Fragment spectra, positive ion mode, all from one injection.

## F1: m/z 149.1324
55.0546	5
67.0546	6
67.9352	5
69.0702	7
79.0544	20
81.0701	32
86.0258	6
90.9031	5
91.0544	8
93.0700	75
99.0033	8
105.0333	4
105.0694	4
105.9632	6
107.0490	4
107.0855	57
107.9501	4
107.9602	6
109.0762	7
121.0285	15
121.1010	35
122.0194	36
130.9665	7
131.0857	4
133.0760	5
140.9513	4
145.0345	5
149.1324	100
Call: The ion is C11H17+. (p = 1.00). Elutes at 4.4 min.

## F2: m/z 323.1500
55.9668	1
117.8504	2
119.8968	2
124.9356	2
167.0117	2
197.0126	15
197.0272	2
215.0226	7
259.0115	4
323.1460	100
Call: Unknown. Elutes at 3.9 min.

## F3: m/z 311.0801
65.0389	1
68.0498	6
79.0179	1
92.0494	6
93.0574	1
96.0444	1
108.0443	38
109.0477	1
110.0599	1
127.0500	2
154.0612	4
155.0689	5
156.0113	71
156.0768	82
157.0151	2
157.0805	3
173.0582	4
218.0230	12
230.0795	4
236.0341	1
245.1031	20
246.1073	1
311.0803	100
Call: Fragment formulas: 156.0768 C6H10N3O2+, 156.0113 C6H6NO2S+. C12H14N4O4S, seen as [M+H]+. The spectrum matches Sulfadimethoxine, COc1cc(NS(=O)(=O)c2ccc(N)cc2)nc(OC)n1 (MSI level 2). Could also be Sulfadoxine (COc1ncnc(NS(=O)(=O)c2ccc(N)cc2)c1OC). Elutes at 3.6 min.

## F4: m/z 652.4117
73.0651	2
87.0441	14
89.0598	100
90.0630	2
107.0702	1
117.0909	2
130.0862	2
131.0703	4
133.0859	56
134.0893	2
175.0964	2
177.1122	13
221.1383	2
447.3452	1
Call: Peaks explained: 177.1122 C8H17O4+, 133.0859 C6H13O3+, 89.0598 C4H9O2+, 87.0441 C4H7O2+. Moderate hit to HO-PEG14-OH, OCCOCCOCCOCCOCCOCCOCCOCCOCCOCCOCCOCCOCCOCCO; C28H58O15 as [M+NH4]+. The formula is firmer than the structure. Elutes at 3.1 min.

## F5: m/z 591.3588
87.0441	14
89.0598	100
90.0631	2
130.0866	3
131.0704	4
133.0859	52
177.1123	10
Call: Putatively HO-PEG13-OH (C26H54O14, [M+H]+): OCCOCCOCCOCCOCCOCCOCCOCCOCCOCCOCCOCCOCCO Isomers are not excluded. Elutes at 3.1 min.

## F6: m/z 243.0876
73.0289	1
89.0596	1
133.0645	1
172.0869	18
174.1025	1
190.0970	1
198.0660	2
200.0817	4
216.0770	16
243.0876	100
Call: C12H10N4O2, seen as [M+H]+. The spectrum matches lumichrome, Cc1cc2nc3[nH]c(=O)[nH]c(=O)c3nc2cc1C (MSI level 2). Elutes at 3.2 min.

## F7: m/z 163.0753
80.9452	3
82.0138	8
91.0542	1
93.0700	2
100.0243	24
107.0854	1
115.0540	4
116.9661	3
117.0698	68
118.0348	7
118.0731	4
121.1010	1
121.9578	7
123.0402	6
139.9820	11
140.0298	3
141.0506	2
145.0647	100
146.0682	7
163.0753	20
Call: The ion is C10H11O2+. Possibly formed in the source. (p = 1.00). Elutes at 4.0 min.

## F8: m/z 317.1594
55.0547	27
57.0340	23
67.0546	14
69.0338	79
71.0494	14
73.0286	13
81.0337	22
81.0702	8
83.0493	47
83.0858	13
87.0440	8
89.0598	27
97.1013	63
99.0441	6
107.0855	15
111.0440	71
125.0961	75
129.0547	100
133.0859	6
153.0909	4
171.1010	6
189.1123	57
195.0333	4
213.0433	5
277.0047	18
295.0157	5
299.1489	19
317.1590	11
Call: Peaks explained: 129.0547 C6H9O3+, 125.0961 C8H13O+, 111.0440 C6H7O2+, 69.0338 C4H5O+. The ion is C15H25O7+. (p = 0.99). Elutes at 3.1 min.

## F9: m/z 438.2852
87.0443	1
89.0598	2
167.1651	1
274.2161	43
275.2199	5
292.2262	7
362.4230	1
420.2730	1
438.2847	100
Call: Peaks explained: 292.2262 C18H30NO2+, 274.2161 C18H28NO+. Ion formula probably C24H40NO6+. (p = 0.57). Elutes at 4.0 min.

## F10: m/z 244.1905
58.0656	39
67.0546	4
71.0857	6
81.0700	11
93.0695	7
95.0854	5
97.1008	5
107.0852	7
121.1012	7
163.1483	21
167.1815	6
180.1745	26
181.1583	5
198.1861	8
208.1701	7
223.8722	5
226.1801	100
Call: Fragment formulas: 226.1801 C13H24NO2+, 180.1745 C12H22N+, 58.0656 C3H8N+. Likely formula C13H25NO3 ([M+H]+, ion C13H26NO3+). (p = 0.94). Elutes at 4.3 min.
Ranked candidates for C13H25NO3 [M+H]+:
- 13-amino-13-oxotridecanoic acid, NC(=O)CCCCCCCCCCCC(=O)O (in silico), p=0.21
- something else, p=0.79

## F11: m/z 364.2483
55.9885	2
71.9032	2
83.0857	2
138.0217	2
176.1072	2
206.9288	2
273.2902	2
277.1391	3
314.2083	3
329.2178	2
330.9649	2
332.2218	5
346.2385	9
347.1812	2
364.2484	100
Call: Main product ions: 346.2385 C21H32NO3+, 332.2218 C20H30NO3+. The ion is C21H34NO4+. (p = 0.97). Elutes at 4.1 min.
Ranked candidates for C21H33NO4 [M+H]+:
- 4-(13-carboxytridecylamino)benzoic acid, O=C(O)CCCCCCCCCCCCCNc1ccc(C(=O)O)cc1, p=0.08
- Cardiopetalidine, CCN1CC2(C)CCC(O)C34C5CC6CCC(O)(C5C6O)C(O)(CC23)C14, p=0.06
- CCN1CC2(C)CCC(O)C34C5CC6C(O)CC(O)(C(CC23)C14)C5C6O, p=0.05
- something else, p=0.81

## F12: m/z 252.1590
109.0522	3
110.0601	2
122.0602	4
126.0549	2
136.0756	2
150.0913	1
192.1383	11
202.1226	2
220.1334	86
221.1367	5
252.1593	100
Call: Fragment formulas: 220.1334 C13H18NO2+, 192.1383 C12H18NO+, 122.0602 C7H8NO+. Likely formula C14H21NO3 ([M+H]+, ion C14H22NO3+). (p = 0.99). Elutes at 3.2 min.
Ranked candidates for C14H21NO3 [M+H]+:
- COC(=O)CCCCCCCc1ccc(O)cn1 (in silico), p=0.10
- something else, p=0.90

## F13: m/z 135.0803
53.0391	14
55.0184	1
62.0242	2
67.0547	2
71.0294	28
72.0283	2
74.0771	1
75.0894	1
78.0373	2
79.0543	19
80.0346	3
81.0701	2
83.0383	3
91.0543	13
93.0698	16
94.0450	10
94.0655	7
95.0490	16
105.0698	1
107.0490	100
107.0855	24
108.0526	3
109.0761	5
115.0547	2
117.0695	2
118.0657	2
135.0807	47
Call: The ion is C9H11O+. (p = 0.99). Elutes at 4.2 min.

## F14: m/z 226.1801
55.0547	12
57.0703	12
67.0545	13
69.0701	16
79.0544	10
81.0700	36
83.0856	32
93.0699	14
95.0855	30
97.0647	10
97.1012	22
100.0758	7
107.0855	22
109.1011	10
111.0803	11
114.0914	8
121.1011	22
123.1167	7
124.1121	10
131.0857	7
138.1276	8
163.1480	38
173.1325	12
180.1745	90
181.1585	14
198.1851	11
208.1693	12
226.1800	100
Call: Assigned ions: 180.1745 C12H22N+, 163.1480 C12H19+. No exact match. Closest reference: FA 13:1;O2 ([M+H-H2O]+ 227.1642), shifted by -0.9840 (+HN -O). (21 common, 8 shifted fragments) Ion formula C13H24NO2+. Suggests O replaced by NH (such as acid to amide). Treat the relationship as a lead only. Possibly an in-source product of F10. Elutes at 4.3 min.

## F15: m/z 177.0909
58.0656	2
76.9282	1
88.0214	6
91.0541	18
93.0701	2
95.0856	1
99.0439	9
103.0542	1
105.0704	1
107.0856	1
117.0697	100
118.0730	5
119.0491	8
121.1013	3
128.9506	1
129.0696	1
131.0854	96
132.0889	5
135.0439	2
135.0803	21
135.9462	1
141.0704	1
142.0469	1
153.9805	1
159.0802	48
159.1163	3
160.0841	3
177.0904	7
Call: Likely formula C11H12O2 ([M+H]+, ion C11H13O2+). (p = 0.98). Elutes at 4.2 min.

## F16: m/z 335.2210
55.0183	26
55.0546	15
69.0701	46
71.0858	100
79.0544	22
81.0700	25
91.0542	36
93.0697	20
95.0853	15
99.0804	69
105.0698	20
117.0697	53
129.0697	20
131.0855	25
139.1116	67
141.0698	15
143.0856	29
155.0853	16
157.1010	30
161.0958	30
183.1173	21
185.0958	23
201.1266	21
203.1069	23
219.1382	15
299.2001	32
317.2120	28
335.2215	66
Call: Fragment formulas: 139.1116 C9H15O+, 117.0697 C9H9+, 99.0804 C6H11O+, 71.0858 C5H11+. The ion is C20H31O4+. (p = 1.00). Elutes at 4.3 min.

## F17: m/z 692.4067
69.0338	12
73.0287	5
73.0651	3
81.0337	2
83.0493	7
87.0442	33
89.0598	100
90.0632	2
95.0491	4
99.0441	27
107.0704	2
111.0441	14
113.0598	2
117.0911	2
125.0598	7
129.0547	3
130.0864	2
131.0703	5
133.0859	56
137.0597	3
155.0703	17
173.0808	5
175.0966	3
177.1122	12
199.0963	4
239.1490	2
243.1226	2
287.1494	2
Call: Likely formula C30H58O16 ([M+NH4]+, ion C30H62NO16+). (p = 0.98). Elutes at 3.1 min.

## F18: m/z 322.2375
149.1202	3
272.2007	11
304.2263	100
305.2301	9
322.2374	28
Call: Likely formula C19H31NO3 ([M+H]+, ion C19H32NO3+). (p = 0.99). Elutes at 4.4 min.

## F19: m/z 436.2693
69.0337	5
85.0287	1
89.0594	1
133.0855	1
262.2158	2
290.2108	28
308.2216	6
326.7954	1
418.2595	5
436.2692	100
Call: The ion is C24H38NO6+. (p = 0.91). Elutes at 4.1 min.

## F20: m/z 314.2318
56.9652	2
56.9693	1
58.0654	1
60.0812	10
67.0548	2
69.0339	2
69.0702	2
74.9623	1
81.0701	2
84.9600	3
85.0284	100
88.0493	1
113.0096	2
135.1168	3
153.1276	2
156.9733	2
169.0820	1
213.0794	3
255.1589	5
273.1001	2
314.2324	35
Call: Fragments: 255.1589 C14H23O4+, 85.0284 C4H5O2+, 60.0812 C3H10N+. Lipid: CAR 10:1 (C17H31NO4, [M+H]+). Double-bond position and branching are not determined. Elutes at 4.4 min.

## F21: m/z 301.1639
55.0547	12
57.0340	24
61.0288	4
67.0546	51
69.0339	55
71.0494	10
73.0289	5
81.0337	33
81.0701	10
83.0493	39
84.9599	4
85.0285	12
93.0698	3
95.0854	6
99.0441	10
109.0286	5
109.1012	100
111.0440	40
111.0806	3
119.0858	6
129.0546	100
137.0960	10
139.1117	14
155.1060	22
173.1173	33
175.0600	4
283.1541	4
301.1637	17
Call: Main product ions: 129.0546 C6H9O3+, 109.1012 C8H13+, 69.0339 C4H5O+. The ion is C15H25O6+. (p = 0.97). Elutes at 3.2 min.

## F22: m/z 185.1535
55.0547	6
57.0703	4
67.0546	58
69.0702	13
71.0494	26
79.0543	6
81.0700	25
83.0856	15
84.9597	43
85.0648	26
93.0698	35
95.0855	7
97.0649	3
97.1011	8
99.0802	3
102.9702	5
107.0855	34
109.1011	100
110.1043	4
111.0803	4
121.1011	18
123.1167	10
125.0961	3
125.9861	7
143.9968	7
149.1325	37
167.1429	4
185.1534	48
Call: The ion is C11H21O2+. (p = 1.00). Elutes at 4.4 min.
Ranked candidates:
- undecane-2,10-dione, CC(=O)CCCCCCCC(C)=O as [M+H]+, p=0.11
- 4,6-dihydroxy-9-methyldecan-2-one, CC(=O)CC(O)CC(O)CCC(C)C as [M+H-H2O]+, p=0.04
- something else, p=0.85

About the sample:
Organism or sample type: Mus musculus
Mass spectrometer: Q Exactive
Run details: material: serum; treatment: sleep deprivation; extract: methanol-water (4:1); method: C18 reverse phase, positive mode, Q Exactive; strain: C57BL/6N
Dataset: ONR Primary - plasma
Tags: sleep, GNPS, plasma, metabolomics
MassIVE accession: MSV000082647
